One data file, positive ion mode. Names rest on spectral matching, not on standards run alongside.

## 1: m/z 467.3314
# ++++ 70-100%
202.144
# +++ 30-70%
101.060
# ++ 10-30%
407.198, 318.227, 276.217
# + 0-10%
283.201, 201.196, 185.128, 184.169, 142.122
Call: Unknown. Retention time: 187 s.

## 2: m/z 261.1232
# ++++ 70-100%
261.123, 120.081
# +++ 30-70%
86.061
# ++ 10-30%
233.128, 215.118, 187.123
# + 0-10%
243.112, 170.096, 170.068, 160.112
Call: Formula C14H16N2O3, ion [M+H]+. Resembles cyclo(-L-Phe-D-6-Hyp) (O=C1C(Cc2ccccc2)NC(=O)C2(O)CCCN12) but not peak for peak; possibly an isomer. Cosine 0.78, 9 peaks. Retention time: 188 s.
Fragment ions: m/z 86.061 C4H8NO+ loss of C10H9NO2 | m/z 120.081 C8H10N+ loss of C6H7NO3 | m/z 160.112 C11H14N+ loss of C3H3NO3 | m/z 170.096 C12H12N+ loss of C2H5NO3 | m/z 187.123 C12H15N2+ loss of C2H2O3 | m/z 215.118 C13H15N2O+ loss of CH2O2 | m/z 261.123 C14H17N2O3+ (precursor)

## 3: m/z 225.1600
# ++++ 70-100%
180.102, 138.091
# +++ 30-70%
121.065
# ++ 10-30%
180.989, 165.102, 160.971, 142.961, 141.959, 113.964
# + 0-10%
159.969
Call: Composition C12H21N2O2+; not identified further. Class: Phenols. Retention time: 191 s.
Fragment ions: m/z 121.065 C8H9O+ loss of C4H12N2O | m/z 138.091 C8H12NO+ loss of C4H9NO | m/z 165.102 C9H13N2O+ loss of C3H8O | m/z 180.102 C10H14NO2+ loss of C2H7N
Possible structures for C12H17NO2 [M+NH4]+ (probability): C4 0 N-Acyl Tyramine, CCCC(=O)NCCc1ccc(O)cc1 0.19 | not listed 0.81

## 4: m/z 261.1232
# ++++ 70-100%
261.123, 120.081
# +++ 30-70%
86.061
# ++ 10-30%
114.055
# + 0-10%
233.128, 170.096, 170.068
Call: Composition C14H17N2O3+; not identified further. Class: Carboxylic acids and derivatives. Retention time: 198 s.
Fragment ions: m/z 86.061 C4H8NO+ loss of C10H9NO2 | m/z 114.055 C5H8NO2+ loss of C9H9NO | m/z 120.081 C8H10N+ loss of C6H7NO3 | m/z 233.128 C13H17N2O2+ loss of CO | m/z 261.123 C14H17N2O3+ (precursor)

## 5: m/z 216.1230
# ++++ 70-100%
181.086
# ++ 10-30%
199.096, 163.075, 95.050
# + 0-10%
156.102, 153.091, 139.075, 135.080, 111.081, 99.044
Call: Composition C10H18NO4+; not identified further. Retention time: 200 s.
Fragment ions: m/z 95.050 C6H7O+ loss of C4H11NO3 | m/z 99.044 C5H7O2+ loss of C5H11NO2 | m/z 135.080 C9H11O+ loss of CH7NO3 | m/z 139.075 C8H11O2+ loss of C2H7NO2 | m/z 153.091 C9H13O2+ loss of CH5NO2 | m/z 156.102 C8H14NO2+ loss of C2H4O2 | m/z 163.075 C10H11O2+ loss of 2 H2O + NH3 | m/z 181.086 C10H13O3+ loss of H2O + NH3 | m/z 199.096 C10H15O4+ loss of NH3

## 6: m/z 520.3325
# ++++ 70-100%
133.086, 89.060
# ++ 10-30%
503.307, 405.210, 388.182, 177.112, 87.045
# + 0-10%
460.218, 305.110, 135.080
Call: [M+NH4]+ of C22H46O12. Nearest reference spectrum undecaethylene glycol, OCCOCCOCCOCCOCCOCCOCCOCCOCCOCCOCCO; the fit is partial, so an isomer is as likely. Belongs to Organic oxygen compounds > Organooxygen compounds. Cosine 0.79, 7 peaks. Retention time: 214 s.
Fragment ions: m/z 87.045 C4H7O2+ | m/z 89.060 C4H9O2+ | m/z 133.086 C6H13O3+ | m/z 177.112 C8H17O4+ | m/z 503.307 C22H47O12+ loss of NH3

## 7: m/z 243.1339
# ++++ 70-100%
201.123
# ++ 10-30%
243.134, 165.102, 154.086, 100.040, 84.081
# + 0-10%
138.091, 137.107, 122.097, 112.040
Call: Putatively UNII-73HDP58ZFK (C11H18N2O4, [M+H]+): CC(=O)N(O)CCCCCN1C(=O)CCC1=O Ambiguous: CC(=O)N(O)CCCCCn1c(O)ccc1O fits too. Retention time: 184 s.
Fragment ions: m/z 84.081 C5H10N+ loss of C6H9NO4 | m/z 100.040 C4H6NO2+ loss of C7H13NO2 | m/z 112.040 C5H6NO2+ loss of C6H13NO2 | m/z 122.097 C8H12N+ loss of C3H7NO4 | m/z 137.107 C8H13N2+ loss of C3H6O4 | m/z 138.091 C8H12NO+ loss of C3H7NO3 | m/z 154.086 C8H12NO2+ loss of C3H7NO2 | m/z 165.102 C9H13N2O+ loss of C2H6O3 | m/z 201.123 C9H17N2O3+ loss of C2H2O | m/z 243.134 C11H19N2O4+ (precursor)

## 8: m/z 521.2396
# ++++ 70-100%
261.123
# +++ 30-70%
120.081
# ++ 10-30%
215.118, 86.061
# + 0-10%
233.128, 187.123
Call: Composition C28H33N4O6+; not identified further. Class: Carboxylic acids and derivatives. Retention time: 187 s.
Fragment ions: m/z 86.061 C4H8NO+ | m/z 120.081 C8H10N+ | m/z 187.123 C12H15N2+ | m/z 215.118 C13H15N2O+ | m/z 233.128 C13H17N2O2+ | m/z 261.123 C14H17N2O3+

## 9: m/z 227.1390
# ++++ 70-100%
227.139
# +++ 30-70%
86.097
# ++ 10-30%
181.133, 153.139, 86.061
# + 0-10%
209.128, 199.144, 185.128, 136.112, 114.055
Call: Composition C11H19N2O3+; not identified further. Class: Carboxylic acids and derivatives. Retention time: 176 s.
Fragment ions: m/z 86.061 C4H8NO+ loss of C7H11NO2 | m/z 86.097 C5H12N+ loss of C6H7NO3 | m/z 114.055 C5H8NO2+ loss of C6H11NO | m/z 136.112 C9H14N+ loss of C2H5NO3 | m/z 153.139 C9H17N2+ loss of C2H2O3 | m/z 181.133 C10H17N2O+ loss of CH2O2 | m/z 185.128 C9H17N2O2+ loss of C2H2O | m/z 199.144 C10H19N2O2+ loss of CO | m/z 209.128 C11H17N2O2+ loss of H2O | m/z 227.139 C11H19N2O3+ (precursor)

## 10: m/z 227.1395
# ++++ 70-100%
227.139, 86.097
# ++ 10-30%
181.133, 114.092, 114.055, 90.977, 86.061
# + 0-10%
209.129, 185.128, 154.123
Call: Likely formula C11H18N2O3 ([M+H]+, ion C11H19N2O3+). Class: Carboxylic acids and derivatives. Retention time: 197 s.
Fragment ions: m/z 86.061 C4H8NO+ loss of C7H11NO2 | m/z 86.097 C5H12N+ loss of C6H7NO3 | m/z 114.055 C5H8NO2+ loss of C6H11NO | m/z 114.092 C6H12NO+ loss of C5H7NO2 | m/z 154.123 C9H16NO+ loss of C2H3NO2 | m/z 181.133 C10H17N2O+ loss of CH2O2 | m/z 209.129 C11H17N2O2+ loss of H2O | m/z 227.139 C11H19N2O3+ (precursor)
Possible structures for C11H18N2O3 [M+H]+ (probability): CC(C)CC1NC(=O)C2C(O)CCN2C1=O 0.07 | cyclo(L-Leu-L-4-Hyp), CC(C)CC1NC(=O)C2CC(O)CN2C1=O 0.06 | CC(C)CC1N=C(O)C2CCC(O)N2C1=O 0.04 | not listed 0.83

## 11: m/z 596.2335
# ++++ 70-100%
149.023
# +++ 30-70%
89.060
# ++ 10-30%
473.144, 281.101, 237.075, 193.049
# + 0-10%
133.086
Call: Likely formula C28H34O13 ([M+NH4]+, ion C28H38NO13+). Retention time: 205 s.
Fragment ions: m/z 89.060 C4H9O2+ | m/z 133.086 C6H13O3+ | m/z 149.023 C8H5O3+ | m/z 193.049 C10H9O4+ | m/z 237.075 C12H13O5+ | m/z 281.101 C14H17O6+
Possible structures for C28H34O13 [M+NH4]+ (probability): O=C(OCCOCCO)c1ccccc1C(=O)OCCOCCOC(=O)c1ccccc1C(=O)OCCOCCO 0.16 | not listed 0.84

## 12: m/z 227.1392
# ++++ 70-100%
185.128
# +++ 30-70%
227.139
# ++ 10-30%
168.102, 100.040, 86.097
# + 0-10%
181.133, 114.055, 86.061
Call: Composition C11H19N2O3+; not identified further. Retention time: 170 s.
Fragment ions: m/z 86.061 C4H8NO+ loss of C7H11NO2 | m/z 86.097 C5H12N+ loss of C6H7NO3 | m/z 100.040 C4H6NO2+ loss of C7H13NO | m/z 168.102 C9H14NO2+ loss of C2H5NO | m/z 185.128 C9H17N2O2+ loss of C2H2O | m/z 227.139 C11H19N2O3+ (precursor)

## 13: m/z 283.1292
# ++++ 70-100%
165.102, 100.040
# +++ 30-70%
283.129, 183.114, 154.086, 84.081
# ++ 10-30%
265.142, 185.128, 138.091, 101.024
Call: Composition C13H19N2O5+; not identified further. Retention time: 188 s.
Fragment ions: m/z 84.081 C5H10N+ loss of C8H9NO5 | m/z 100.040 C4H6NO2+ loss of C9H13NO3 | m/z 101.024 C4H5O3+ loss of C9H14N2O2 | m/z 138.091 C8H12NO+ loss of C5H7NO4 | m/z 154.086 C8H12NO2+ loss of C5H7NO3 | m/z 165.102 C9H13N2O+ loss of C4H6O4 | m/z 183.114 C9H15N2O2+ loss of C4H4O3 | m/z 185.128 C9H17N2O2+ loss of C4H2O3 | m/z 283.129 C13H19N2O5+ (precursor)

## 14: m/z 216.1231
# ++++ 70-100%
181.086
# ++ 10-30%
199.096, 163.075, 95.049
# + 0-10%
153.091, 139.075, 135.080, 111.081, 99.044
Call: Composition C10H18NO4+; not identified further. Retention time: 194 s.
Fragment ions: m/z 95.049 C6H7O+ loss of C4H11NO3 | m/z 99.044 C5H7O2+ loss of C5H11NO2 | m/z 135.080 C9H11O+ loss of CH7NO3 | m/z 139.075 C8H11O2+ loss of C2H7NO2 | m/z 153.091 C9H13O2+ loss of CH5NO2 | m/z 163.075 C10H11O2+ loss of 2 H2O + NH3 | m/z 181.086 C10H13O3+ loss of H2O + NH3 | m/z 199.096 C10H15O4+ loss of NH3

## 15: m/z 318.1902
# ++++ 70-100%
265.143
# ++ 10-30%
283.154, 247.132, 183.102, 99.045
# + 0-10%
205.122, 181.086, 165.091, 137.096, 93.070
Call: Likely formula C15H24O6 ([M+NH4]+, ion C15H28NO6+). Retention time: 189 s.
Fragment ions: m/z 93.070 C7H9+ | m/z 99.045 C5H7O2+ | m/z 137.096 C9H13O+ loss of C6H15NO5 | m/z 165.091 C10H13O2+ loss of C5H15NO4 | m/z 183.102 C10H15O3+ loss of C5H13NO3 | m/z 205.122 C13H17O2+ loss of C2H11NO4 | m/z 247.132 C15H19O3+ loss of H9NO3 | m/z 265.143 C15H21O4+ loss of 2 H2O + NH3 | m/z 283.154 C15H23O5+ loss of H2O + NH3

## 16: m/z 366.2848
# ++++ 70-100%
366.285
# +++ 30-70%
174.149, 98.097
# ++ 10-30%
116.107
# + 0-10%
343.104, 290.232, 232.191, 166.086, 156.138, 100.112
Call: Likely formula C18H39NO6 ([M+H]+, ion C18H40NO6+). Class: Organooxygen compounds. Retention time: 196 s.
Fragment ions: m/z 98.097 C6H12N+ | m/z 116.107 C6H14NO+ | m/z 156.138 C9H18NO+ | m/z 166.086 C9H12NO2+ | m/z 174.149 C9H20NO2+ loss of C9H20O4 | m/z 232.191 C12H26NO3+ loss of C6H14O3 | m/z 290.232 C15H32NO4+ loss of C3H8O2 | m/z 366.285 C18H40NO6+ (precursor)
Possible structures for C18H39NO6 [M+H]+ (probability): CC(O)COC(C)CN(CC(C)OCC(C)O)CC(C)OCC(C)O (in silico) 0.16 | CC(CO)OC(C)CN(CC(C)OC(C)CO)CC(C)OC(C)CO 0.13 | not listed 0.71

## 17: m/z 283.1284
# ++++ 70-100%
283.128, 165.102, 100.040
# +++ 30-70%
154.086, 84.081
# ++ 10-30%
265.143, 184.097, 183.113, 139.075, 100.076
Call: Composition C13H19N2O5+; not identified further. Retention time: 212 s.
Fragment ions: m/z 84.081 C5H10N+ loss of C8H9NO5 | m/z 100.040 C4H6NO2+ loss of C9H13NO3 | m/z 100.076 C5H10NO+ loss of C8H9NO4 | m/z 139.075 C8H11O2+ loss of C5H8N2O3 | m/z 154.086 C8H12NO2+ loss of C5H7NO3 | m/z 165.102 C9H13N2O+ loss of C4H6O4 | m/z 183.113 C9H15N2O2+ loss of C4H4O3 | m/z 184.097 C9H14NO3+ loss of C4H5NO2 | m/z 283.128 C13H19N2O5+ (precursor)

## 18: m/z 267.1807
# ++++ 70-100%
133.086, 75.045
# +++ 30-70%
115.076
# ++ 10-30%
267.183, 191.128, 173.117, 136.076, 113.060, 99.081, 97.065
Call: Likely formula C12H26O6 ([M+H]+, ion C12H27O6+). Retention time: 190 s.
Fragment ions: m/z 75.045 C3H7O2+ loss of C9H20O4 | m/z 97.065 C6H9O+ loss of C6H18O5 | m/z 99.081 C6H11O+ loss of C6H16O5 | m/z 113.060 C6H9O2+ loss of C6H18O4 | m/z 115.076 C6H11O2+ loss of C6H16O4 | m/z 133.086 C6H13O3+ loss of C6H14O3 | m/z 173.117 C9H17O3+ loss of C3H10O3 | m/z 191.128 C9H19O4+ loss of C3H8O2 | m/z 267.183 C12H27O6+ (precursor)
Possible structures for C12H26O6 [M+H]+ (probability): 1-[2,3-bis(2-hydroxypropoxy)propoxy]propan-2-ol, CC(O)COCC(COCC(C)O)OCC(C)O 0.17 | CC(O)COCC(O)COCC(C)OCC(C)O (in silico) 0.07 | 3-[2,3-bis(3-hydroxypropoxy)propoxy]propan-1-ol, OCCCOCC(COCCCO)OCCCO 0.04 | 2-[2,3-bis(2-hydroxypropoxy)propoxy]propan-1-ol, CC(O)COCC(COC(C)CO)OCC(C)O 0.04 | not listed 0.68

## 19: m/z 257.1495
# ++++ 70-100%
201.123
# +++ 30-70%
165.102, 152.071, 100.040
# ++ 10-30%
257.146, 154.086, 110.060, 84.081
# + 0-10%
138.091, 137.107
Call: Likely formula C12H20N2O4 ([M+H]+, ion C12H21N2O4+). Retention time: 205 s.
Fragment ions: m/z 84.081 C5H10N+ loss of C7H11NO4 | m/z 100.040 C4H6NO2+ loss of C8H15NO2 | m/z 110.060 C6H8NO+ loss of C6H13NO3 | m/z 137.107 C8H13N2+ loss of C4H8O4 | m/z 138.091 C8H12NO+ loss of C4H9NO3 | m/z 152.071 C8H10NO2+ loss of C4H11NO2 | m/z 154.086 C8H12NO2+ loss of C4H9NO2 | m/z 165.102 C9H13N2O+ loss of C3H8O3 | m/z 201.123 C9H17N2O3+ loss of C3H4O
Possible structures for C12H20N2O4 [M+H]+ (probability): CCC(=O)N(O)CCCCCN1C(=O)CCC1=O (in silico) 0.14 | not listed 0.86

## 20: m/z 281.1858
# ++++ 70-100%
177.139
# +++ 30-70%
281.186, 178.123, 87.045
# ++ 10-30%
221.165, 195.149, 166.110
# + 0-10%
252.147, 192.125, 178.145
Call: Likely formula C15H24N2O3 ([M+H]+, ion C15H25N2O3+). Class: Benzene and substituted derivatives. Retention time: 186 s.
Fragment ions: m/z 87.045 C4H7O2+ loss of C11H18N2O | m/z 177.139 C11H17N2+ loss of C4H8O3 | m/z 178.123 C11H16NO+ loss of C4H9NO2 | m/z 178.145 C8H20NO3+ loss of C7H5N | m/z 195.149 C11H19N2O+ loss of C4H6O2 | m/z 221.165 C13H21N2O+ loss of C2H4O2 | m/z 281.186 C15H25N2O3+ (precursor)

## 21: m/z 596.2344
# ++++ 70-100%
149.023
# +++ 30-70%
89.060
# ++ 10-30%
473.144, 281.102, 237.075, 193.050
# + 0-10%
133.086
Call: Likely formula C28H34O13 ([M+NH4]+, ion C28H38NO13+). Retention time: 193 s.
Fragment ions: m/z 89.060 C4H9O2+ | m/z 133.086 C6H13O3+ | m/z 149.023 C8H5O3+ | m/z 193.050 C10H9O4+ | m/z 237.075 C12H13O5+ | m/z 281.102 C14H17O6+
Possible structures for C28H34O13 [M+NH4]+ (probability): O=C(OCCOCCO)c1ccccc1C(=O)OCCOCCOC(=O)c1ccccc1C(=O)OCCOCCO 0.16 | not listed 0.84

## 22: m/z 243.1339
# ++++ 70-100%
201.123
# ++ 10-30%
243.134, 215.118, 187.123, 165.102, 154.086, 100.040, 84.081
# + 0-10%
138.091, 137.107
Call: C11H18N2O4, seen as [M+H]+. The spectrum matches UNII-73HDP58ZFK, CC(=O)N(O)CCCCCN1C(=O)CCC1=O (MSI level 2). The spectrum does not separate it from CC(=O)N(O)CCCCCn1c(O)ccc1O. Retention time: 201 s.
Fragment ions: m/z 84.081 C5H10N+ loss of C6H9NO4 | m/z 100.040 C4H6NO2+ loss of C7H13NO2 | m/z 137.107 C8H13N2+ loss of C3H6O4 | m/z 138.091 C8H12NO+ loss of C3H7NO3 | m/z 154.086 C8H12NO2+ loss of C3H7NO2 | m/z 165.102 C9H13N2O+ loss of C2H6O3 | m/z 201.123 C9H17N2O3+ loss of C2H2O | m/z 243.134 C11H19N2O4+ (precursor)

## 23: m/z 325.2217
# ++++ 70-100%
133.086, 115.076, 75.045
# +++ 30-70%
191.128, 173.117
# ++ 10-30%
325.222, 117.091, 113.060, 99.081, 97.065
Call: Likely formula C15H32O7 ([M+H]+, ion C15H33O7+). Retention time: 214 s.
Fragment ions: m/z 75.045 C3H7O2+ | m/z 97.065 C6H9O+ | m/z 99.081 C6H11O+ | m/z 113.060 C6H9O2+ | m/z 115.076 C6H11O2+ | m/z 117.091 C6H13O2+ | m/z 133.086 C6H13O3+ loss of C9H20O4 | m/z 173.117 C9H17O3+ loss of C6H16O4 | m/z 191.128 C9H19O4+ loss of C6H14O3 | m/z 325.222 C15H33O7+ (precursor)
Possible structures for C15H32O7 [M+H]+ (probability): CC(O)COCC(COCC(C)OCC(C)O)OCC(C)O 0.12 | CC(O)COC(C)COCC(O)COC(C)COC(C)CO 0.05 | not listed 0.83

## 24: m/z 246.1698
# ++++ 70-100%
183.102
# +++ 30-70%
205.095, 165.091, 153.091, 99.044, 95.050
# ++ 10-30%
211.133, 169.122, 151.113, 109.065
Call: Likely formula C12H20O4 ([M+NH4]+, ion C12H24NO4+). Retention time: 177 s.
Fragment ions: m/z 95.050 C6H7O+ loss of C6H17NO3 | m/z 99.044 C5H7O2+ loss of C7H17NO2 | m/z 109.065 C7H9O+ loss of C5H15NO3 | m/z 151.113 C10H15O+ loss of C2H9NO3 | m/z 153.091 C9H13O2+ loss of C3H11NO2 | m/z 165.091 C10H13O2+ loss of C2H11NO2 | m/z 169.122 C10H17O2+ loss of C2H7NO2 | m/z 183.102 C10H15O3+ loss of C2H9NO | m/z 211.133 C12H19O3+ loss of H2O + NH3

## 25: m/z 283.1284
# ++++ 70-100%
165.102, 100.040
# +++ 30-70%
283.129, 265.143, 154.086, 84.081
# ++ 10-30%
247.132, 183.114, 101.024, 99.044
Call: Composition C13H19N2O5+; not identified further. Retention time: 206 s.
Fragment ions: m/z 84.081 C5H10N+ loss of C8H9NO5 | m/z 99.044 C5H7O2+ loss of C8H12N2O3 | m/z 100.040 C4H6NO2+ loss of C9H13NO3 | m/z 101.024 C4H5O3+ loss of C9H14N2O2 | m/z 154.086 C8H12NO2+ loss of C5H7NO3 | m/z 165.102 C9H13N2O+ loss of C4H6O4 | m/z 183.114 C9H15N2O2+ loss of C4H4O3 | m/z 283.129 C13H19N2O5+ (precursor)

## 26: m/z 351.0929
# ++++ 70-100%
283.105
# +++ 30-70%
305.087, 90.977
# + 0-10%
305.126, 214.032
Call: No annotation. Retention time: 185 s.

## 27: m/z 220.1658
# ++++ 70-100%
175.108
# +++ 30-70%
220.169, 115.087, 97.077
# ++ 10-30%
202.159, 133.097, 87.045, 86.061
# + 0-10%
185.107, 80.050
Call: Composition C9H22N3O3+; not identified further. Retention time: 177 s.
Fragment ions: m/z 80.050 C5H6N+ loss of C4H16N2O3 | m/z 86.061 C4H8NO+ loss of C5H14N2O2 | m/z 87.045 C4H7O2+ loss of C5H15N3O | m/z 97.077 C5H9N2+ loss of C4H13NO3 | m/z 115.087 C5H11N2O+ loss of C4H11NO2 | m/z 133.097 C5H13N2O2+ loss of C4H9NO | m/z 175.108 C7H15N2O3+ loss of C2H7N

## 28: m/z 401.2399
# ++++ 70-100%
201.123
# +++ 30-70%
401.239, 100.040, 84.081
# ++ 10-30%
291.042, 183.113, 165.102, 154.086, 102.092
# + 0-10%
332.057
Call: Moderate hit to Bisucaberin, C1CC(=O)N(O)CCCCCNC(=O)CCC(=O)N(O)CCCCCNC1=O; C18H32N4O6 as [M+H]+. The formula is firmer than the structure. Retention time: 194 s.
Fragment ions: m/z 84.081 C5H10N+ | m/z 100.040 C4H6NO2+ | m/z 102.092 C5H12NO+ | m/z 154.086 C8H12NO2+ | m/z 165.102 C9H13N2O+ | m/z 183.113 C9H15N2O2+ | m/z 201.123 C9H17N2O3+ | m/z 401.239 C18H33N4O6+ (precursor)

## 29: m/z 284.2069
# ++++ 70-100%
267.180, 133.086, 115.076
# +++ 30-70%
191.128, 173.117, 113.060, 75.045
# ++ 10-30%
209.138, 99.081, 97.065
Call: Likely formula C12H26O6 ([M+NH4]+, ion C12H30NO6+). Retention time: 174 s.
Fragment ions: m/z 75.045 C3H7O2+ | m/z 97.065 C6H9O+ loss of C6H21NO5 | m/z 99.081 C6H11O+ loss of C6H19NO5 | m/z 113.060 C6H9O2+ loss of C6H21NO4 | m/z 115.076 C6H11O2+ loss of C6H19NO4 | m/z 133.086 C6H13O3+ loss of C6H17NO3 | m/z 173.117 C9H17O3+ loss of C3H13NO3 | m/z 191.128 C9H19O4+ loss of C3H11NO2 | m/z 209.138 C9H21O5+ loss of C3H9NO | m/z 267.180 C12H27O6+ loss of NH3
Possible structures for C12H26O6 [M+NH4]+ (probability): 3-[2,3-bis(3-hydroxypropoxy)propoxy]propan-1-ol, OCCCOCC(COCCCO)OCCCO 0.23 | 1-[2,3-bis(2-hydroxypropoxy)propoxy]propan-2-ol, CC(O)COCC(COCC(C)O)OCC(C)O 0.10 | not listed 0.67

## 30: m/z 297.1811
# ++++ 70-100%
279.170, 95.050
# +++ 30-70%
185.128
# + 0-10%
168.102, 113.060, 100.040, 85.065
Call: Likely formula C15H24N2O4 ([M+H]+, ion C15H25N2O4+). Retention time: 205 s.
Fragment ions: m/z 95.050 C6H7O+ | m/z 100.040 C4H6NO2+ loss of C11H19NO2 | m/z 113.060 C6H9O2+ loss of C9H16N2O2 | m/z 168.102 C9H14NO2+ loss of C6H11NO2 | m/z 185.128 C9H17N2O2+ loss of C6H8O2 | m/z 279.170 C15H23N2O3+ loss of H2O

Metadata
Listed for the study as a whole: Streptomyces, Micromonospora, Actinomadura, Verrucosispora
Instrument: Q Exactive
Method: Q Exactive, C18, positive mode
Time: 7 days
Material: bacterial culture crude extract
Strain: PTE-009
Medium: medium A1
Extract: ethyl acetate
Project: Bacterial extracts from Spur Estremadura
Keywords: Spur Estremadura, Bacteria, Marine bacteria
